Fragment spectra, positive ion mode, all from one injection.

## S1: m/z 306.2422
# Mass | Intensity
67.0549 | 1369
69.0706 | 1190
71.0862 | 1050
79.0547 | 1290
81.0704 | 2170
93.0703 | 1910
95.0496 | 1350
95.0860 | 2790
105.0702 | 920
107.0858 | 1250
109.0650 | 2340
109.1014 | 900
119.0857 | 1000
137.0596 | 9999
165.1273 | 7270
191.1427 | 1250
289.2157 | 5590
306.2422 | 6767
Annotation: Tentative composition C19H32NO2+. (p = 0.90). Energy setting: 27.5.
Peak formulas, by exact mass: 67.0549 C5H7+; 69.0706 C5H9+; 71.0862 C5H11+; 79.0547 C6H7+; 81.0704 C6H9+; 93.0703 C7H9+; 95.0496 C6H7O+; 95.0860 C7H11+; 105.0702 C8H9+; 107.0858 C8H11+; 109.0650 C7H9O+; 109.1014 C8H13+; 119.0857 C9H11+; 137.0596 C8H9O2+; 165.1273 C11H17O+; 191.1427 C13H19O+; 289.2157 C19H29O2+ loss of NH3; 306.2422 C19H32NO2+ (precursor)

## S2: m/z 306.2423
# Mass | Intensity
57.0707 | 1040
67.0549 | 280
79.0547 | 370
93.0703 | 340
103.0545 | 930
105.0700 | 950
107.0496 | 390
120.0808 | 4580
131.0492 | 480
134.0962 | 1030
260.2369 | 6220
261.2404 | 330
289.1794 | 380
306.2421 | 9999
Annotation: The ion is C19H32NO2+. Likely class: Carboxylic acids and derivatives. (p = 1.00). Energy setting: 27.5.
Peak formulas, by exact mass: 57.0707 C4H9+; 67.0549 C5H7+; 79.0547 C6H7+; 93.0703 C7H9+; 103.0545 C8H7+; 105.0700 C8H9+; 107.0496 C7H7O+; 120.0808 C8H10N+; 131.0492 C9H7O+; 134.0962 C9H12N+; 260.2369 C18H30N+ loss of CH2O2; 306.2421 C19H32NO2+ (precursor)

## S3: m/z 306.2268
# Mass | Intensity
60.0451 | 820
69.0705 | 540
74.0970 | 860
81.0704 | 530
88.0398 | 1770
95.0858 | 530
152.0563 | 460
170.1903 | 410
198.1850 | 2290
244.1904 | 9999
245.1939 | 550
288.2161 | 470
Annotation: C15H32NO5+; most likely C15H31NO5 as [M+H]+. No structure assigned. (p = 0.84). Energy setting: 27.5.
Peak formulas, by exact mass: 60.0451 C2H6NO+; 69.0705 C5H9+; 74.0970 C4H12N+; 81.0704 C6H9+; 88.0398 C3H6NO2+; 95.0858 C7H11+; 152.0563 C4H10NO5+; 170.1903 C11H24N+; 198.1850 C12H24NO+; 244.1904 C13H26NO3+ loss of C2H6O2

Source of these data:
Species named by the depositors: Coriandrum sativum
Mass spectrometer: Q Exactive
Dataset: Reference metabolome of Coriandrum sativum, several tissues, redundant spectra removed
